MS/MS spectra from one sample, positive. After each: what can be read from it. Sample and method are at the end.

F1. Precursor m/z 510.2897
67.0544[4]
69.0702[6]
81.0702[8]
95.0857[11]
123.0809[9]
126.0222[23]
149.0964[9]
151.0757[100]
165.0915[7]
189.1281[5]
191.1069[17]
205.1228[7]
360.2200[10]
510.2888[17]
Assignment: Tentative composition C27H44NO6S+. (p = 0.58). RT = 454 s.
Peak assignments: 510.2888: C27H44NO6S+ precursor; 360.2200: C18H34NO4S+; 205.1228: C13H17O2+; 191.1069: C12H15O2+; 189.1281: C13H17O+; 165.0915: C10H13O2+; 151.0757: C9H11O2+; 149.0964: C10H13O+; 126.0222: C2H8NO3S+; 123.0809: C8H11O+; 95.0857: C7H11+; 81.0702: C6H9+; 69.0702: C5H9+; 67.0544: C5H7+

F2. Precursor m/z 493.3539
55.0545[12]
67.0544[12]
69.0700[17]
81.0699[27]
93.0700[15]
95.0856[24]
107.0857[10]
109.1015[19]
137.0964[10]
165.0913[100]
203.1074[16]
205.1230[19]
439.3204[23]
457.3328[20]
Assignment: Ion C29H49O6+, likely [M+H]+ of C29H48O6; structure open. (p = 0.93). RT = 440 s.
Peak assignments: 457.3328: C29H45O4+ (loss of 2 H2O); 439.3204: C29H43O3+ (loss of 3 H2O); 205.1230: C13H17O2+; 203.1074: C13H15O2+; 165.0913: C10H13O2+; 137.0964: C9H13O+; 109.1015: C8H13+; 107.0857: C8H11+; 95.0856: C7H11+; 93.0700: C7H9+; 81.0699: C6H9+; 69.0700: C5H9+; 67.0544: C5H7+; 55.0545: C4H7+

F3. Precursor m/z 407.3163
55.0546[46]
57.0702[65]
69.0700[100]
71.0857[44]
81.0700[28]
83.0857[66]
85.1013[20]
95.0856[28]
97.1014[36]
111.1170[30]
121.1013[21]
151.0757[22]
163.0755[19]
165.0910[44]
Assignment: Tentative composition C25H43O4+. (p = 0.69). RT = 453 s.
Peak assignments: 165.0910: C10H13O2+; 163.0755: C10H11O2+; 151.0757: C9H11O2+; 121.1013: C9H13+; 111.1170: C8H15+; 97.1014: C7H13+; 95.0856: C7H11+; 85.1013: C6H13+; 83.0857: C6H11+; 81.0700: C6H9+; 71.0857: C5H11+; 69.0700: C5H9+; 57.0702: C4H9+; 55.0546: C4H7+

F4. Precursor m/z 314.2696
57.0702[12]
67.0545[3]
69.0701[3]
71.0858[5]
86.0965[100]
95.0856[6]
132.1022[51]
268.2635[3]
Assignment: Ion C18H36NO3+, likely [M+H]+ of C18H35NO3; structure open. (p = 0.97). RT = 479 s.
Structure candidates for C18H35NO3 [M+H]+, most likely first: 2-(dodecanoylamino)-4-methylpentanoic acid, CCCCCCCCCCCC(=O)NC(CC(C)C)C(=O)O, p=0.30; none of these, p=0.70
Peak assignments: 132.1022: C6H14NO2+; 95.0856: C7H11+; 86.0965: C5H12N+; 71.0858: C5H11+; 57.0702: C4H9+

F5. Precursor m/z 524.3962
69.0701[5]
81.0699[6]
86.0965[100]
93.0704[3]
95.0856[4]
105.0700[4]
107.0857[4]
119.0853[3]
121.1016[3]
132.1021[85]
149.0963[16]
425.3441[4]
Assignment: The ion is best explained as C30H54NO6+. RT = 413 s.
Peak assignments: 149.0963: C10H13O+; 132.1021: C6H14NO2+; 95.0856: C7H11+; 86.0965: C5H12N+; 81.0699: C6H9+; 69.0701: C5H9+

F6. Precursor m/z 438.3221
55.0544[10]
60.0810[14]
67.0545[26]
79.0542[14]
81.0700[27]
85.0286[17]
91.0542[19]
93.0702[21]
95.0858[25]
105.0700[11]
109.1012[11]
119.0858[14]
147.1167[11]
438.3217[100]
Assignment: Lipid: CAR 18:3;O (C25H43NO5, [M+H]+). RT = 390 s.
Peak assignments: 438.3217: C25H44NO5+ precursor; 147.1167: C11H15+; 119.0858: C9H11+; 109.1012: C8H13+; 105.0700: C8H9+; 95.0858: C7H11+; 93.0702: C7H9+; 91.0542: C7H7+; 85.0286: C4H5O2+; 81.0700: C6H9+; 79.0542: C6H7+; 67.0545: C5H7+; 60.0810: C3H10N+; 55.0544: C4H7+

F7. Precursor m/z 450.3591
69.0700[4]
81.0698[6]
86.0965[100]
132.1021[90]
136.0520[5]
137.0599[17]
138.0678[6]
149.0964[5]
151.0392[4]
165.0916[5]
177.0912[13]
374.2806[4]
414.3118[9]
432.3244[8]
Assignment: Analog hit: FA 18:2 amide of leucine | [M+H]+ | delta +56.0262 | +C3H4O. Ion C27H48NO4+, neutral C27H47NO4. The link is tentative. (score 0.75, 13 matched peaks). RT = 456 s.
Peak assignments: 149.0964: C10H13O+; 132.1021: C6H14NO2+; 86.0965: C5H12N+; 81.0698: C6H9+; 69.0700: C5H9+

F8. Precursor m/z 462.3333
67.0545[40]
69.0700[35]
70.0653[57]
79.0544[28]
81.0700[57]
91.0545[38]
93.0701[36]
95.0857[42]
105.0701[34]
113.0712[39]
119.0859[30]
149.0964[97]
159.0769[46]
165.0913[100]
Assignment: Ion C26H44N3O4+, likely [M+H]+ of C26H43N3O4; structure open. Likely class: Carboxylic acids and derivatives. (p = 0.91). RT = 454 s.
Peak assignments: 165.0913: C10H13O2+; 159.0769: C6H11N2O3+; 149.0964: C10H13O+; 119.0859: C9H11+; 113.0712: C5H9N2O+; 105.0701: C8H9+; 95.0857: C7H11+; 93.0701: C7H9+; 91.0545: C7H7+; 81.0700: C6H9+; 79.0544: C6H7+; 70.0653: C4H8N+; 69.0700: C5H9+; 67.0545: C5H7+

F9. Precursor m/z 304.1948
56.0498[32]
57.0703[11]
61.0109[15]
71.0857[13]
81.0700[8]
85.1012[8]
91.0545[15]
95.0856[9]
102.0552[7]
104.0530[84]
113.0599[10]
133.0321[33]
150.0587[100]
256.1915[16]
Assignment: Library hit: CCCCCCCCCC(=O)NC(CCSC)C(=O)O; C15H29NO3S; [M+H]+. RT = 409 s.
Peak assignments: 256.1915: C14H26NO3+ (loss of CH4S); 150.0587: C5H12NO2S+ (piece *NC(CCSC)C(=O)O); 133.0321: C5H9O2S+ (piece *C(CCSC)C(=O)O); 104.0530: C4H10NS+; 102.0552: C4H8NO2+; 95.0856: C7H11+; 85.1012: C6H13+ (piece *CCCCCC); 81.0700: C6H9+; 71.0857: C5H11+ (piece *CCCCC); 61.0109: C2H5S+; 57.0703: C4H9+ (piece *CCCC); 56.0498: C3H6N+

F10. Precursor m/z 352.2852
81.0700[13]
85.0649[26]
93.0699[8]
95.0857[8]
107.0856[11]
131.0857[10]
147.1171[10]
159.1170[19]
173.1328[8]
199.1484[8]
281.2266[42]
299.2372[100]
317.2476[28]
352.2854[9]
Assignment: Level 3: related to the [M+NH4]+ ion of cholestan-6-oxo-3,5-diol (LMST01010126), CC(C)CCCC(C)C1CCC2C3CC(=O)C4(O)CC(O)CCC4(C)C3CCC12C, with -C6H12 (-84.0939 Da). Ion C21H38NO3+, neutral C21H34O3. Treat the relationship as a lead only. RT = 396 s.
Peak assignments: 352.2854: C21H38NO3+ precursor; 317.2476: C21H33O2+ (loss of H2O + NH3); 299.2372: C21H31O+ (loss of 2 H2O + NH3); 281.2266: C21H29+ (loss of H9NO3); 159.1170: C12H15+; 147.1171: C11H15+; 131.0857: C10H11+; 95.0857: C7H11+; 85.0649: C5H9O+; 81.0700: C6H9+

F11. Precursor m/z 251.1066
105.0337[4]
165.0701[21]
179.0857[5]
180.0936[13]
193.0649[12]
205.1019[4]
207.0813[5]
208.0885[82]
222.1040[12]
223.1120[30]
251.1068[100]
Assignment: Level 4: C17H15O2+. RT = 429 s.
Peak assignments: 251.1068: C17H15O2+ precursor; 223.1120: C16H15O+ (loss of CO); 222.1040: C16H14O+•; 208.0885: C15H12O+•; 207.0813: C15H11O+ (loss of C2H4O); 205.1019: C16H13+ (loss of CH2O2); 193.0649: C14H9O+ (loss of C3H6O); 180.0936: C14H12+•; 179.0857: C14H11+ (loss of C3H4O2); 165.0701: C13H9+ (loss of C4H6O2); 105.0337: C7H5O+

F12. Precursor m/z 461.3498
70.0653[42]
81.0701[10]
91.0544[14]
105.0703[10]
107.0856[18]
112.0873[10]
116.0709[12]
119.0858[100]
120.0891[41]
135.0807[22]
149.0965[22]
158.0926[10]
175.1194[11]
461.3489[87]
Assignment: [M+H]+ of C26H44N4O3. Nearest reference: FA 20:4 amide of arginine; the fit is partial. RT = 401 s.
Peak assignments: 461.3489: C26H45N4O3+ precursor; 175.1194: C6H15N4O2+; 158.0926: C6H12N3O2+; 119.0858: C9H11+; 116.0709: C5H10NO2+; 112.0873: C5H10N3+; 107.0856: C8H11+; 105.0703: C8H9+; 91.0544: C7H7+; 81.0701: C6H9+; 70.0653: C4H8N+

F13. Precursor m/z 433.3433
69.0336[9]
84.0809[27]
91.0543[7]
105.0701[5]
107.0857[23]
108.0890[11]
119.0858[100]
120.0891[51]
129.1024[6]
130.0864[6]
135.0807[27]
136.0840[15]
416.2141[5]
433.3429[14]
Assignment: Composition C26H45N2O3+; not identified further. (p = 0.95). RT = 398 s.
Peak assignments: 433.3429: C26H45N2O3+ precursor; 135.0807: C9H11O+; 130.0864: C6H12NO2+; 129.1024: C6H13N2O+; 119.0858: C9H11+; 107.0857: C8H11+; 105.0701: C8H9+; 91.0543: C7H7+; 84.0809: C5H10N+; 69.0336: C4H5O+

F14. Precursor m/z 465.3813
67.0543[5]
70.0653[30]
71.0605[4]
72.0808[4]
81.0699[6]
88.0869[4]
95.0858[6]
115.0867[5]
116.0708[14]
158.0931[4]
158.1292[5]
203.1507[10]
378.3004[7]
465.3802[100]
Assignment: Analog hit: FA 18:2 amide of arginine | [M+H]+ | delta +28.0313 | +C2H4. Ion C26H49N4O3+, neutral C26H48N4O3. Likely change: C2H4 more (chain two carbons longer, or two methyls). The formula is firmer than the structure. RT = 405 s.
Peak assignments: 465.3802: C26H49N4O3+ precursor; 378.3004: C23H40NO3+ (loss of C3H9N3); 203.1507: C8H19N4O2+; 158.1292: C7H16N3O+; 158.0931: C6H12N3O2+; 116.0708: C5H10NO2+; 115.0867: C5H11N2O+; 95.0858: C7H11+; 88.0869: C3H10N3+; 81.0699: C6H9+; 72.0808: C4H10N+; 70.0653: C4H8N+; 67.0543: C5H7+

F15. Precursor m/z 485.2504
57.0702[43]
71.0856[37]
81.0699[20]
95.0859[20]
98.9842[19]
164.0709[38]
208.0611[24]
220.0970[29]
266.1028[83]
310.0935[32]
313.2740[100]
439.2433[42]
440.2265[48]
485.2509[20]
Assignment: Level 4: C23H36N2O9 | [M+H]+. RT = 390 s.
Peak assignments: 485.2509: C23H37N2O9+ precursor; 440.2265: C22H34NO8+ (loss of CH3NO); 439.2433: C22H35N2O7+ (loss of CH2O2); 310.0935: C14H16NO7+; 266.1028: C13H16NO5+; 220.0970: C12H14NO3+; 208.0611: C10H10NO4+; 164.0709: C9H10NO2+; 95.0859: C7H11+; 81.0699: C6H9+; 71.0856: C5H11+; 57.0702: C4H9+

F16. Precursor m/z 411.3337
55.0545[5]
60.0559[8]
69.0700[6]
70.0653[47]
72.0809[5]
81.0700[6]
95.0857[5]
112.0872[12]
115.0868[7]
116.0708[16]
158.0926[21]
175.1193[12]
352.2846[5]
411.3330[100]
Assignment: [M+H]+ of FA 16:1 amide of arginine, C22H42N4O3; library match, given at the level the spectrum supports. Compound class: N-acyl amide. RT = 390 s.
Peak assignments: 411.3330: C22H43N4O3+ precursor; 352.2846: C21H38NO3+ (loss of CH5N3); 175.1193: C6H15N4O2+; 158.0926: C6H12N3O2+; 116.0708: C5H10NO2+; 115.0868: C5H11N2O+; 112.0872: C5H10N3+; 95.0857: C7H11+; 81.0700: C6H9+; 72.0809: C4H10N+; 70.0653: C4H8N+; 69.0700: C5H9+; 55.0545: C4H7+

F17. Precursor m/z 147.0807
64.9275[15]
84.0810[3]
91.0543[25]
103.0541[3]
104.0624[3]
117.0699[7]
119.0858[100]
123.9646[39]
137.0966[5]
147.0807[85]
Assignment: Composition C10H11O+; not identified further. Likely class: Benzene and substituted derivatives. (p = 1.00). RT = 440 s.
Peak assignments: 147.0807: C10H11O+ precursor; 119.0858: C9H11+ (loss of CO); 117.0699: C9H9+ (loss of CH2O); 91.0543: C7H7+ (loss of C3H4O)

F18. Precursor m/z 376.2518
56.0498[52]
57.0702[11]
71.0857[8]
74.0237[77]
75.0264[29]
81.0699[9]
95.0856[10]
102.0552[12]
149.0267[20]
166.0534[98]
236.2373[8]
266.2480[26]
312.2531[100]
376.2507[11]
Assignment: Ion C19H38NO4S+, likely [M+H]+ of C19H37NO4S; structure open. Likely class: Carboxylic acids and derivatives. (p = 0.95). RT = 435 s.
Structure candidates for C19H37NO4S [M+H]+, most likely first: 4-methylsulfinyl-2-(tetradecanoylamino)butanoic acid, CCCCCCCCCCCCCC(=O)NC(CCS(C)=O)C(=O)O (in silico), p=0.12; none of these, p=0.88
Peak assignments: 376.2507: C19H38NO4S+ precursor; 312.2531: C18H34NO3+ (loss of CH4OS); 266.2480: C17H32NO+; 236.2373: C16H30N+; 166.0534: C5H12NO3S+; 149.0267: C5H9O3S+; 102.0552: C4H8NO2+; 95.0856: C7H11+; 81.0699: C6H9+; 74.0237: C2H4NO2+; 71.0857: C5H11+; 57.0702: C4H9+; 56.0498: C3H6N+

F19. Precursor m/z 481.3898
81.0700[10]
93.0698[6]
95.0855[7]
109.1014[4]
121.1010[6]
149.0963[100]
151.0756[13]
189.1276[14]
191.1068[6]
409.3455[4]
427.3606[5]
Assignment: Tentative composition C29H53O5+. (p = 0.82). RT = 402 s.
Peak assignments: 191.1068: C12H15O2+; 189.1276: C13H17O+; 151.0756: C9H11O2+; 149.0963: C10H13O+; 121.1010: C9H13+; 95.0855: C7H11+; 93.0698: C7H9+; 81.0700: C6H9+

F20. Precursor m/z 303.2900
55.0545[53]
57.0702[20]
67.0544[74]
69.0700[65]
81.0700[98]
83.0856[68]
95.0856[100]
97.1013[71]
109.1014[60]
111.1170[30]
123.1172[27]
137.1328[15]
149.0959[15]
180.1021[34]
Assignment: Ion C18H39O3+, likely [M+H]+ of C18H38O3; structure open. (p = 0.96). RT = 399 s.
Structure candidates for C18H38O3 [M+H]+, most likely first: octadecane-1,4,18-triol, OCCCCCCCCCCCCCCC(O)CCCO, p=0.08; octadecane-1,9,18-triol, OCCCCCCCCCC(O)CCCCCCCCO, p=0.03; none of these, p=0.89
Peak assignments: 137.1328: C10H17+; 123.1172: C9H15+; 111.1170: C8H15+; 109.1014: C8H13+; 97.1013: C7H13+; 95.0856: C7H11+; 83.0856: C6H11+; 81.0700: C6H9+; 69.0700: C5H9+; 67.0544: C5H7+; 57.0702: C4H9+; 55.0545: C4H7+

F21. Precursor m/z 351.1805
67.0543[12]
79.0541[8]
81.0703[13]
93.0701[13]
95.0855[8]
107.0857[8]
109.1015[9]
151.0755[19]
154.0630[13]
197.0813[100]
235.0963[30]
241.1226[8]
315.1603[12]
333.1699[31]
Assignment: Ion C19H27O6+, likely [M+H]+ of C19H26O6; structure open. Likely class: Prenol lipids. (p = 0.75). RT = 389 s.
Peak assignments: 333.1699: C19H25O5+ (loss of H2O); 315.1603: C19H23O4+ (loss of 2 H2O); 241.1226: C16H17O2+; 235.0963: C13H15O4+; 197.0813: C10H13O4+; 154.0630: C8H10O3+•; 151.0755: C9H11O2+; 109.1015: C8H13+; 107.0857: C8H11+; 95.0855: C7H11+; 93.0701: C7H9+; 81.0703: C6H9+; 79.0541: C6H7+; 67.0543: C5H7+

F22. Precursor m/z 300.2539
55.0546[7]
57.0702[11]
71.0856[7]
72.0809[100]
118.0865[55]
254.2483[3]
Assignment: Ion C17H34NO3+, likely [M+H]+ of C17H33NO3; structure open. Likely class: Carboxylic acids and derivatives. (p = 0.98). RT = 455 s.
Structure candidates for C17H33NO3 [M+H]+, most likely first: 2-(dodecanoylamino)pentanoic acid, CCCCCCCCCCCC(=O)NC(CCC)C(=O)O, p=0.23; Val-C12:0, CCCCCCCCCCCC(=O)NC(C(=O)O)C(C)C, p=0.13; none of these, p=0.64
Peak assignments: 118.0865: C5H12NO2+; 72.0809: C4H10N+; 71.0856: C5H11+; 57.0702: C4H9+; 55.0546: C4H7+

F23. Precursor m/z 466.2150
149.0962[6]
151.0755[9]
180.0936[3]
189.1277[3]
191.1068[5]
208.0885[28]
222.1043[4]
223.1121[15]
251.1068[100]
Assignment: Not annotated. RT = 436 s

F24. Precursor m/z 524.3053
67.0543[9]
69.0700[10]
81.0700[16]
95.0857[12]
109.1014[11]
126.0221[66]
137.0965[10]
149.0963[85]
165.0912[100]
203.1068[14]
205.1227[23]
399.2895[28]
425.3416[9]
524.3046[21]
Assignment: Composition C28H46NO6S+; not identified further. (p = 0.99). RT = 437 s.
Peak assignments: 524.3046: C28H46NO6S+ precursor; 399.2895: C26H39O3+; 205.1227: C13H17O2+; 203.1068: C13H15O2+; 165.0912: C10H13O2+; 149.0963: C10H13O+; 137.0965: C9H13O+; 126.0221: C2H8NO3S+; 109.1014: C8H13+; 95.0857: C7H11+; 81.0700: C6H9+; 69.0700: C5H9+; 67.0543: C5H7+

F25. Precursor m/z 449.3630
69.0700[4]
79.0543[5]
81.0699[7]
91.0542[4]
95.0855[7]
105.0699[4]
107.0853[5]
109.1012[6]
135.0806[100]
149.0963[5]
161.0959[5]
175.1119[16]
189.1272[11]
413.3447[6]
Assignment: Tentative composition C28H49O4+. Likely class: Prenol lipids. (p = 0.90). RT = 409 s.
Peak assignments: 189.1272: C13H17O+; 175.1119: C12H15O+; 161.0959: C11H13O+; 149.0963: C10H13O+; 135.0806: C9H11O+; 109.1012: C8H13+; 107.0853: C8H11+; 95.0855: C7H11+; 91.0542: C7H7+; 81.0699: C6H9+; 79.0543: C6H7+; 69.0700: C5H9+

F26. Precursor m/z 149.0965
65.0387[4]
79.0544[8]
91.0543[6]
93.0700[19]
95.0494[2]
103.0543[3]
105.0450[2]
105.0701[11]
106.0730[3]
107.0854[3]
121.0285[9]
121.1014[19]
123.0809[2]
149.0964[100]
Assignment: Composition C10H13O+; not identified further. (p = 1.00). RT = 472 s.
Peak assignments: 149.0964: C10H13O+ precursor; 123.0809: C8H11O+ (loss of C2H2); 121.1014: C9H13+ (loss of CO); 107.0854: C8H11+ (loss of C2H2O); 105.0701: C8H9+ (loss of C2H4O); 103.0543: C8H7+ (loss of C2H6O); 95.0494: C6H7O+ (loss of C4H6); 93.0700: C7H9+ (loss of C3H4O); 91.0543: C7H7+ (loss of C3H6O); 79.0544: C6H7+ (loss of C4H6O); 65.0387: C5H5+ (loss of C5H8O)

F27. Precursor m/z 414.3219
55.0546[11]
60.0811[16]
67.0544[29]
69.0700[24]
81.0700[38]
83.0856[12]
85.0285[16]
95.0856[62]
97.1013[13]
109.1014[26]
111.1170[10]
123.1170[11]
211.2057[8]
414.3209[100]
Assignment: Composition C23H44NO5+; not identified further. (p = 1.00). RT = 389 s.
Peak assignments: 414.3209: C23H44NO5+ precursor; 211.2057: C14H27O+; 123.1170: C9H15+; 111.1170: C8H15+; 109.1014: C8H13+; 97.1013: C7H13+; 95.0856: C7H11+; 85.0285: C4H5O2+; 83.0856: C6H11+; 81.0700: C6H9+; 69.0700: C5H9+; 67.0544: C5H7+; 60.0811: C3H10N+; 55.0546: C4H7+

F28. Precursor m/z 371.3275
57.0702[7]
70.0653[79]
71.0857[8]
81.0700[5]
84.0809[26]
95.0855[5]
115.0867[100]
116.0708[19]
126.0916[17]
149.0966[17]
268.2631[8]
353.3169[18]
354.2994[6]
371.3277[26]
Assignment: Composition C21H43N2O3+; not identified further. Likely class: Carboxylic acids and derivatives. (p = 1.00). RT = 404 s.
Peak assignments: 371.3277: C21H43N2O3+ precursor; 354.2994: C21H40NO3+ (loss of NH3); 353.3169: C21H41N2O2+ (loss of H2O); 268.2631: C17H34NO+; 149.0966: C10H13O+; 126.0916: C7H12NO+; 116.0708: C5H10NO2+; 115.0867: C5H11N2O+; 95.0855: C7H11+; 84.0809: C5H10N+; 81.0700: C6H9+; 71.0857: C5H11+; 70.0653: C4H8N+; 57.0702: C4H9+

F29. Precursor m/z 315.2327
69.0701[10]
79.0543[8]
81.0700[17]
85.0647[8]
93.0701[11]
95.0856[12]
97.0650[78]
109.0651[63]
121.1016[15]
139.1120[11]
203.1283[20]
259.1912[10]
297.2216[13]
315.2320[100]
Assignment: [M+H]+ of C21H30O2. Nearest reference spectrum progesterone, CC(=O)C1CCC2C3CCC4=CC(=O)CCC4(C)C3CCC12C; the fit is partial, so an isomer is as likely. The isomer CC(=O)C1CCC2C3CC=C4CC(=O)CCC4(C)C3CCC12C fits about as well. Compound class: Lipids and lipid-like molecules / Steroids and steroid derivatives. RT = 421 s.
Peak assignments: 315.2320: C21H31O2+ precursor; 297.2216: C21H29O+ (loss of H2O); 121.1016: C9H13+; 109.0651: C7H9O+; 97.0650: C6H9O+; 95.0856: C7H11+; 93.0701: C7H9+; 85.0647: C5H9O+; 81.0700: C6H9+; 79.0543: C6H7+; 69.0701: C5H9+

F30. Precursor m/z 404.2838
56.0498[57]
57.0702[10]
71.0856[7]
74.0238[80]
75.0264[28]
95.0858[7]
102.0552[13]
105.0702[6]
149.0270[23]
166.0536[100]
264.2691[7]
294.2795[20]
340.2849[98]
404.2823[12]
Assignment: Ion C21H42NO4S+, likely [M+H]+ of C21H41NO4S; structure open. Likely class: Carboxylic acids and derivatives. (p = 0.99). RT = 474 s.
Structure candidates for C21H41NO4S [M+H]+, most likely first: 2-(hexadecanoylamino)-4-methylsulfinylbutanoic acid, CCCCCCCCCCCCCCCC(=O)NC(CCS(C)=O)C(=O)O (in silico), p=0.16; none of these, p=0.84
Peak assignments: 404.2823: C21H42NO4S+ precursor; 340.2849: C20H38NO3+ (loss of CH4OS); 294.2795: C19H36NO+; 264.2691: C18H34N+; 166.0536: C5H12NO3S+; 149.0270: C5H9O3S+; 105.0702: C8H9+; 102.0552: C4H8NO2+; 95.0858: C7H11+; 74.0238: C2H4NO2+; 71.0856: C5H11+; 57.0702: C4H9+; 56.0498: C3H6N+

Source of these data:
Sample origin: Mus musculus
Acquired on: Q Exactive
Title: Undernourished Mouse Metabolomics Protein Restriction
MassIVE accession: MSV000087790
